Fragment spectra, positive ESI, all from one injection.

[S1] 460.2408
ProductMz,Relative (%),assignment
72.0819,6,C4H10N+
88.0409,7,
135.1173,5,C10H15+
141.0991,4,
142.0604,4,
143.0456,21,C5H7N2O3+
152.0706,5,C8H10NO2+
167.0442,5,
170.0557,3,
185.0562,31,C7H9N2O4+
186.1244,5,C8H16N3O2+
195.0398,16,C8H7N2O4+
202.0817,39,
212.0664,8,C8H10N3O4+
213.0525,26,
224.1023,9,
227.0933,6,C12H11N4O+
230.0773,100,C8H12N3O5+
231.0829,10,
231.1689,7,
245.1066,8,
249.0863,6,
266.1126,9,
273.1010,12,
284.1239,24,C12H18N3O5+
285.1284,3,
301.1526,4,
329.1465,7,C13H21N4O6+
-> Likely formula C19H33N5O8 ([M+H]+, ion C19H34N5O8+). Elutes at 178 s.

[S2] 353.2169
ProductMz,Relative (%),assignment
67.0558,12,
71.0490,6,C4H7O+
81.0702,44,C6H9+
85.0282,6,C4H5O2+
95.0869,78,
96.0870,5,
109.1013,23,C8H13+
111.1182,7,
127.0410,4,
135.1176,4,C10H15+
137.0944,4,
137.1322,56,C10H17+
138.1356,6,
150.0573,4,
152.0731,4,
153.1256,7,
155.1436,100,C10H19O+
156.1435,5,
159.1118,6,
171.1377,4,
173.1535,60,C10H21O2+
191.1630,15,
203.0539,20,
-> Likely formula C16H32O8 ([M+H]+, ion C16H33O8+). Elutes at 196 s.

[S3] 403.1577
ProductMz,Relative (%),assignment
155.1045,6,C7H16NaO2+
185.0420,6,C6H10NaO5+
197.1161,3,C9H18NaO3+
202.0228,3,
217.0497,37,C12H9O4+
218.0516,4,
219.0168,6,
227.0522,9,C8H12NaO6+
271.0421,7,C9H12NaO8+
289.0542,7,C9H14NaO9+
299.1476,4,C13H24NaO6+
315.1423,5,C13H24NaO7+ (loss of C3H4O3)
316.1483,2,
317.1582,21,C13H26NaO7+ (loss of C3H2O3)
318.1631,3,
341.1519,3,
351.1308,5,C14H23O10+ (loss of C2H5Na)
352.1426,2,
357.1501,15,
359.1678,58,C15H28NaO8+ (loss of CO2)
360.1671,11,
401.1420,9,
403.1578,100,C16H28NaO10+ precursor
-> Likely formula C16H28O10 ([M+Na]+, ion C16H28NaO10+). Elutes at 197 s.

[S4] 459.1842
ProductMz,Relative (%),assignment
95.0869,3,
103.0396,3,
153.1291,4,
177.0097,3,
185.0454,3,C8H9O5+
193.1214,4,C10H18NaO2+
203.0521,3,
209.1169,3,
211.1307,12,C10H20NaO3+
245.0618,8,
271.0471,5,
287.0365,4,
289.0544,25,C9H14NaO9+
290.0581,3,
355.1747,8,
373.1840,32,C16H30NaO8+ (loss of C3H2O3)
374.1837,4,
397.1857,6,C18H30NaO8+ (loss of CH2O3)
413.1795,3,C18H30NaO9+ (loss of CH2O2)
415.1945,73,C18H32NaO9+ (loss of CO2)
416.1991,18,
417.1957,3,
441.1675,4,
457.1639,6,
457.2378,4,
459.1853,100,C19H32NaO11+ precursor
-> Likely formula C19H32O11 ([M+Na]+, ion C19H32NaO11+). Elutes at 207 s.

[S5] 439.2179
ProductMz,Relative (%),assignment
85.0299,16,
86.0331,3,
97.0278,8,C5H5O2+
97.1026,9,
99.0458,8,
103.0394,51,C4H7O3+
109.0271,11,
115.1113,7,C7H15O+
127.0390,100,C6H7O3+
128.0440,9,
137.1326,13,C10H17+
145.0494,50,C6H9O4+
146.0524,6,
153.1276,19,C10H17O+
163.0601,13,C6H11O5+
171.1364,3,
177.0578,4,
187.0605,6,C8H11O5+
199.0639,3,
205.0692,3,
245.0608,3,
271.0453,3,
271.0780,5,
289.0528,42,
290.0606,3,
307.0996,3,
391.1649,6,
437.2364,9,
-> Likely formula C19H34O11 ([M+H]+, ion C19H35O11+). Elutes at 212 s.

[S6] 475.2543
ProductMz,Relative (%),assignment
99.0810,5,C6H11O+
127.0389,6,C6H7O3+
131.0483,14,
135.1166,4,C10H15+
137.0599,100,
138.0632,9,
145.0503,4,
147.0805,3,
153.1265,7,
163.0756,69,C10H11O2+
164.0776,8,
171.0795,4,
175.0762,10,C11H11O2+
177.0913,26,C11H13O2+
178.0944,4,
185.0955,4,
189.0916,17,C12H13O2+
190.0952,3,
203.1067,31,C13H15O2+
204.1113,6,
207.1014,25,C12H15O3+
208.1060,5,
217.1220,5,C14H17O2+
227.1441,7,C16H19O+
259.1693,35,C17H23O2+
260.1734,8,
277.1801,39,C17H25O3+
278.1825,7,
-> Likely formula C23H38O10 ([M+H]+, ion C23H39O10+). Elutes at 216 s.

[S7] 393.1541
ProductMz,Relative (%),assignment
122.0354,2,
123.0432,4,
131.0493,16,C9H7O+
133.0658,2,
137.0592,100,
138.0630,9,
145.0652,4,
147.0456,2,
147.0813,3,
149.0607,3,
151.0395,3,
153.0555,5,C8H9O3+
163.0749,18,C10H11O2+
164.0778,2,
167.0346,16,C8H7O4+
171.0811,2,
175.0769,4,
177.0544,3,
179.0705,5,C10H11O3+
187.0757,4,C12H11O2+
189.0927,3,
195.0685,2,
197.0453,4,
205.0851,3,
207.1031,3,
227.1073,3,
311.1295,2,
375.1421,2,
-> Likely formula C20H24O8 ([M+H]+, ion C20H25O8+). Elutes at 224 s.

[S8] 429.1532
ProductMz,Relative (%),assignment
85.0303,5,
120.0798,4,
137.0604,51,
138.0640,5,
168.0652,6,
177.0107,6,
177.0540,11,
179.0681,13,C8H12NaO3+
180.0767,6,
183.0631,4,C7H12NaO4+
225.0798,5,
235.0575,20,C10H12NaO5+
236.0615,4,
243.0865,12,C11H15O6+
245.0766,9,
251.0606,4,
257.1083,5,
261.0391,8,C13H9O6+
279.0563,8,
280.0603,7,
285.0948,5,C11H18NaO7+
297.0641,16,
343.1741,4,
385.1828,9,
429.1531,100,C21H26NaO8+ precursor
-> Ion formula C21H26NaO8+; adduct and structure open. Another ion of the same compound would help confirm this. Elutes at 232 s.

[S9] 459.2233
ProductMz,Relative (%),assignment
85.0294,11,C4H5O2+
91.0556,5,
93.0706,28,C7H9+
97.0305,6,
99.0446,11,C5H7O2+
103.0391,31,C4H7O3+
105.0694,4,C8H9+
107.0867,32,C8H11+
109.0275,9,
109.1010,11,C8H13+
119.0868,4,C9H11+
127.0391,67,C6H7O3+
128.0427,7,
133.1024,6,C10H13+
135.1168,100,C10H15+
136.1195,13,
137.0600,6,
145.0498,37,C6H9O4+
153.0522,4,
163.0603,17,C6H11O5+
187.0582,6,
205.0693,5,
261.1519,6,
277.1771,7,
407.1688,6,
413.1738,6,
457.1641,9,
457.2417,93,
-> Ion formula C22H35O10+; adduct and structure open. Elutes at 235 s.

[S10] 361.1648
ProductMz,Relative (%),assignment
117.0692,6,C9H9+
119.0493,13,C8H7O+
120.0545,3,
123.0440,47,C7H7O2+
124.0477,3,
131.0477,3,
133.0643,6,C9H9O+
137.0596,5,
138.0319,6,
143.0496,5,C10H7O+
145.0644,17,C10H9O+
147.0441,52,C9H7O2+
147.0760,3,
148.0506,8,
149.0583,11,
151.0739,6,
153.0551,100,C8H9O3+
154.0593,10,
161.0605,9,C10H9O2+
163.0754,30,C10H11O2+
164.0805,3,
167.0694,3,
175.0755,2,
179.0701,76,C10H11O3+
180.0727,10,
193.0868,15,C11H13O3+
203.1055,3,
207.0985,2,
-> Ion formula C20H25O6+; adduct and structure open. Elutes at 236 s.

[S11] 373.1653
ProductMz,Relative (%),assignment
119.0500,5,C8H7O+
122.0387,3,
123.0438,16,C7H7O2+
131.0508,2,
137.0599,100,
138.0295,3,
138.0631,7,
147.0442,40,C9H7O2+
148.0477,2,
149.0584,2,
151.0766,3,
153.0552,69,C8H9O3+
154.0582,4,
161.0602,7,C10H9O2+
162.0314,9,
165.0545,6,C9H9O3+
167.0349,6,C8H7O4+
167.0703,3,
175.0762,3,
177.0547,35,C10H9O3+
178.0590,4,
179.0701,64,C10H11O3+
180.0725,6,
187.0772,2,
193.0865,18,C11H13O3+
194.0909,2,
371.1667,5,
373.1645,3,C21H25O6+ precursor
-> Ion formula C21H25O6+; adduct and structure open. Elutes at 236 s.

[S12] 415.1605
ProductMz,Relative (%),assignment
81.0344,8,C5H5O+
93.0710,33,C7H9+
97.0292,24,C5H5O2+
99.0445,8,C5H7O2+
105.0185,10,C3H5O4+
105.0701,15,C8H9+
107.0858,26,C8H11+
109.0292,45,C6H5O2+
119.0871,8,
121.1013,100,C9H13+
122.1051,13,
123.1171,11,C9H15+
127.0388,42,C6H7O3+
129.0176,11,
131.0850,25,C10H11+
135.1177,10,C10H15+
136.0386,37,
139.1120,13,C9H15O+
145.0515,9,
147.0806,9,C10H11O+
149.0965,66,C10H13O+
163.0753,18,C10H11O2+
167.1064,12,C10H15O2+
213.0393,11,C9H9O6+
231.0498,9,C9H11O7+
329.1547,9,
371.1667,14,
415.1598,20,C19H27O10+ precursor
-> Ion formula C19H27O10+; adduct and structure open. Elutes at 240 s.

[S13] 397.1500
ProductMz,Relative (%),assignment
93.0713,20,
95.0866,6,C7H11+
97.0293,8,C5H5O2+
105.0703,12,C8H9+
107.0848,21,
109.0283,27,C6H5O2+
109.0652,10,C7H9O+
119.0844,9,
121.0642,7,C8H9O+
121.1013,100,C9H13+
122.1047,13,
123.0435,8,C7H7O2+
125.0615,6,
127.0396,24,C6H7O3+
129.0196,8,
131.0844,10,
139.1136,6,
145.0648,6,C10H9O+
147.0420,6,
149.0595,7,C9H9O2+
149.0962,61,C10H13O+
153.0556,9,C8H9O3+
163.0752,6,C10H11O2+
163.1121,7,C11H15O+
167.1040,6,
177.0555,6,C10H9O3+
179.0698,5,C10H11O3+
193.0857,5,C11H13O3+
-> Ion formula C19H25O9+; adduct and structure open. Elutes at 241 s.

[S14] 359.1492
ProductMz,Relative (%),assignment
107.0507,2,
117.0704,4,C9H9+
119.0492,12,C8H7O+
123.0452,40,C7H7O2+
124.0478,3,
131.0486,3,
133.0655,6,C9H9O+
137.0591,4,
138.0321,3,
143.0509,3,
145.0641,12,
147.0439,67,C9H7O2+
148.0492,5,
149.0583,7,
151.0758,10,C9H11O2+
153.0546,100,C8H9O3+
154.0589,8,
161.0588,14,
163.0759,33,C10H11O2+
164.0763,3,
167.0347,5,C8H7O4+
175.0757,2,
177.0548,5,C10H9O3+
179.0700,93,C10H11O3+
180.0743,9,
181.0861,3,
193.0849,22,
201.0897,6,
-> Ion formula C20H23O6+; adduct and structure open. Elutes at 242 s.

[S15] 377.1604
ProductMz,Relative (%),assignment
91.0556,2,
119.0492,10,C8H7O+
120.0536,1,
123.0440,100,C7H7O2+
124.0474,8,
131.0468,1,
133.0651,6,C9H9O+
137.0597,5,
138.0316,2,
145.0622,2,
147.0441,90,C9H7O2+
148.0466,8,
149.0574,3,
151.0757,6,C9H11O2+
153.0547,73,C8H9O3+
154.0591,7,
161.0601,7,C10H9O2+
163.0763,6,C10H11O2+
165.0549,25,C9H9O3+
166.0579,2,
167.0321,3,
175.0755,2,
179.0705,86,C10H11O3+
180.0734,7,
193.0844,1,
-> Likely formula C20H24O7 ([M+H]+, ion C20H25O7+). Elutes at 242 s.
Ranked candidates for C20H24O7 [M+H]+: COc1cc(CCC(O)CC(=O)CCc2ccc(O)c(O)c2)cc(O)c1O (in silico) (16%); not listed (84%)

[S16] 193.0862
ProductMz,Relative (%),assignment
103.0539,8,C8H7+ (loss of C3H6O3)
105.0445,5,
105.0705,34,C8H9+ (loss of C3H4O3)
107.0491,15,C7H7O+ (loss of C4H6O2)
115.0541,100,C9H7+ (loss of C2H6O3)
116.0588,11,
117.0701,6,C9H9+ (loss of C2H4O3)
118.0424,6,
119.0853,6,C9H11+ (loss of C2H2O3)
128.0641,8,
131.0479,8,
132.0568,12,C9H8O+•
133.0650,29,C9H9O+ (loss of C2H4O2)
135.0429,13,
143.0496,94,C10H7O+ (loss of CH6O2)
144.0485,7,
147.0818,25,C10H11O+ (loss of CH2O2)
160.0518,5,
161.0591,56,
178.0648,13,
193.0854,23,C11H13O3+ precursor
-> Ion formula C11H13O3+; adduct and structure open. May be an in-source fragment of S14. Elutes at 244 s.

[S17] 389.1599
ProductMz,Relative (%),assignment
115.0537,4,
119.0492,6,C8H7O+
131.0491,2,
133.0652,10,C9H9O+
137.0598,5,
138.0314,3,
143.0482,12,
147.0445,18,C9H7O2+
147.0806,2,
148.0462,2,
151.0745,5,
153.0552,84,C8H9O3+
154.0597,8,
161.0599,31,C10H9O2+
162.0610,3,
167.0340,4,C8H7O4+
167.0710,3,
175.0741,3,
177.0550,5,C10H9O3+
179.0704,52,C10H11O3+
180.0738,7,
191.0714,2,
193.0861,100,C11H13O3+
194.0889,10,
197.0815,2,
203.0719,4,
217.0870,4,
221.0816,2,
-> Ion formula C21H25O7+; adduct and structure open. Elutes at 245 s.

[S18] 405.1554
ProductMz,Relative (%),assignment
127.0370,9,
133.0271,18,
133.0651,16,C9H9O+
137.0598,100,
137.1325,9,C10H17+
138.0618,10,
147.0445,33,C9H7O2+
148.0477,6,
151.0393,7,C8H7O3+
151.0768,6,
153.0561,37,
154.0615,5,
159.0453,6,C10H7O2+
161.0229,29,C9H5O3+
161.0605,28,C10H9O2+
162.0629,7,
163.0770,5,
167.0363,10,
167.0700,62,C9H11O3+
168.0755,8,
179.0700,56,C10H11O3+
180.0743,6,
191.0714,7,C11H11O3+
193.0492,66,C10H9O4+
193.0864,49,C11H13O3+
194.0535,9,
194.0914,6,
207.1027,13,C12H15O3+
-> Likely formula C21H24O8 ([M+H]+, ion C21H25O8+). Elutes at 249 s.

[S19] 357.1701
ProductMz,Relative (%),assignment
107.0495,7,C7H7O+
123.0443,5,C7H7O2+
131.0497,15,C9H7O+
133.0649,6,C9H9O+
137.0602,87,
138.0310,4,
138.0639,5,
145.0640,9,
147.0440,35,C9H7O2+
149.0581,7,
153.0547,100,C8H9O3+
154.0593,7,
157.0652,6,C11H9O+
161.0595,15,C10H9O2+
163.0756,46,C10H11O2+
167.0708,15,C9H11O3+
175.0760,9,C11H11O2+
176.0825,5,
177.0920,12,C11H13O2+
179.0706,96,C10H11O3+
180.0742,10,
185.0984,7,
193.0864,35,C11H13O3+
194.0894,5,
203.1058,6,
207.1019,6,C12H15O3+
217.1223,17,C14H17O2+
357.1709,8,C21H25O5+ precursor
-> Ion formula C21H25O5+; adduct and structure open. Elutes at 254 s.

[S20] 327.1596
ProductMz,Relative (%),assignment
103.0539,13,C8H7+
122.0354,5,
123.0446,54,C7H7O2+
124.0467,4,
131.0490,39,C9H7O+
131.0856,4,C10H11+
137.0596,100,
138.0635,6,
145.0650,25,C10H9O+
149.0599,45,C9H9O2+
150.0599,4,
151.0751,4,
157.0634,3,
157.1032,5,
159.0806,4,
161.0591,4,
162.0660,3,
163.0762,74,C10H11O2+
164.0786,10,
171.0852,4,
176.0840,4,
177.0907,24,C11H13O2+
179.0686,5,
185.0969,9,C13H13O+
189.0920,6,C12H13O2+
203.1063,11,C13H15O2+
217.1229,10,C14H17O2+
327.1575,8,C20H23O4+ precursor
-> Ion formula C20H23O4+; adduct and structure open. Elutes at 258 s.

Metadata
Source given for the study: food metagenome
Instrument: maXis
Preparation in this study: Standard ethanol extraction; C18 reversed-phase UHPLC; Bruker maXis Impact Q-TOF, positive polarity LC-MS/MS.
Sample metadata: extract: ethanol; method: C18 RP-UHPLC, positive mode LC-MS/MS, Bruker maXis Impact; material: raw ginger
Dataset: GFOP - Food - Plate2 fruit vegetable
